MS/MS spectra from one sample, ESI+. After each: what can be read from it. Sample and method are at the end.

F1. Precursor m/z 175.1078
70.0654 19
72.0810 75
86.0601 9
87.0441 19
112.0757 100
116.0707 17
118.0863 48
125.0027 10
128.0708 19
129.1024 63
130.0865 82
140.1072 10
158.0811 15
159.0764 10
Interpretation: Ion C7H15N2O3+, likely [M+H]+ of C7H14N2O3; structure open. Class: Carboxylic acids and derivatives. Estimated probability 0.89. tR 23 s.
Possible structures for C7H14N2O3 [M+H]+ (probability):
Gly-Val, CC(C)C(NC(=O)CN)C(=O)O 12%
something else 88%
Fragment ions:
70.0654 C4H8N+ (loss of C3H7NO3)
72.0810 C4H10N+ (loss of C3H5NO3)
86.0601 C4H8NO+ (loss of C3H7NO2)
87.0441 C4H7O2+ (loss of C3H8N2O)
112.0757 C6H10NO+ (loss of CH5NO2)
116.0707 C5H10NO2+ (loss of C2H5NO)
118.0863 C5H12NO2+ (loss of C2H3NO)
128.0708 C6H10NO2+ (loss of CH5NO)
129.1024 C6H13N2O+ (loss of CH2O2)
130.0865 C6H12NO2+ (loss of CH3NO)
158.0811 C7H12NO3+ (loss of NH3)
159.0764 C6H11N2O3+ (loss of CH4)

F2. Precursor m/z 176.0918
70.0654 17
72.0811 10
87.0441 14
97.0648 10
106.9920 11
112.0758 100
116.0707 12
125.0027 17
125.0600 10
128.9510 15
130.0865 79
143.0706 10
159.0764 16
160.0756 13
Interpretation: Ion C7H14NO4+, likely [M+H]+ of C7H13NO4; structure open. Class: Carboxylic acids and derivatives. Estimated probability 0.98. tR 25 s.
Possible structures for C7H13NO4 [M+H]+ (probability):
2-aminoheptanedioic acid, NC(CCCCC(=O)O)C(=O)O 14%
something else 86%
Fragment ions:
70.0654 C4H8N+ (loss of C3H6O4)
72.0811 C4H10N+ (loss of C3H4O4)
87.0441 C4H7O2+ (loss of C3H7NO2)
97.0648 C6H9O+ (loss of CH5NO3)
112.0758 C6H10NO+ (loss of CH2O2 + H2O)
116.0707 C5H10NO2+ (loss of C2H4O2)
130.0865 C6H12NO2+ (loss of CH2O2)

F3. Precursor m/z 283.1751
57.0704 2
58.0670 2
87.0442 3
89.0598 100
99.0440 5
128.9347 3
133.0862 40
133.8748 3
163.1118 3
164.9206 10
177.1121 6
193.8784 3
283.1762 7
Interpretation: Ion formula C12H27O7+; adduct and structure open. Class: Organooxygen compounds. Estimated probability 1.00. tR 110 s.
Fragment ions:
89.0598 C4H9O2+ (loss of C8H18O5)
99.0440 C5H7O2+ (loss of C7H20O5)
133.0862 C6H13O3+ (loss of C6H14O4)
177.1121 C8H17O4+ (loss of C4H10O3)
283.1762 precursor

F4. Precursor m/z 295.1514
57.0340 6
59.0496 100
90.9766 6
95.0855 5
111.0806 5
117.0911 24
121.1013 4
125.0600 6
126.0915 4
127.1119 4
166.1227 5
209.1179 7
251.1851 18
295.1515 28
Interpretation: Ion formula C14H24NaO5+; adduct and structure open. Another ion of the same compound would help confirm this. Estimated probability 0.90. tR 165 s.
Fragment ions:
57.0340 C3H5O+
59.0496 C3H7O+
95.0855 C7H11+
111.0806 C7H11O+ (loss of C7H13NaO4)
117.0911 C6H13O2+ (loss of C8H11NaO3)
121.1013 C9H13+ (loss of C5H11NaO5)
125.0600 C7H9O2+ (loss of C7H15NaO3)
127.1119 C8H15O+ (loss of C6H9NaO4)
209.1179 C12H17O3+ (loss of C2H7NaO2)
295.1515 precursor

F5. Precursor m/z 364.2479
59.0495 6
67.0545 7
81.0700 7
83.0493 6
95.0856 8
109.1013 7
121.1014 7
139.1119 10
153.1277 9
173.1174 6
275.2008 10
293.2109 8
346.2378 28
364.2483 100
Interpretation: Ion formula C21H34NO4+; adduct and structure open. Estimated probability 0.97. tR 204 s.
Fragment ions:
59.0495 C3H7O+
67.0545 C5H7+
81.0700 C6H9+
83.0493 C5H7O+
95.0856 C7H11+
109.1013 C8H13+
121.1014 C9H13+
139.1119 C9H15O+
153.1277 C10H17O+
173.1174 C9H17O3+ (loss of C12H17NO)
275.2008 C18H27O2+ (loss of C3H7NO2)
293.2109 C18H29O3+ (loss of C3H5NO)
346.2378 C21H32NO3+ (loss of H2O)
364.2483 precursor
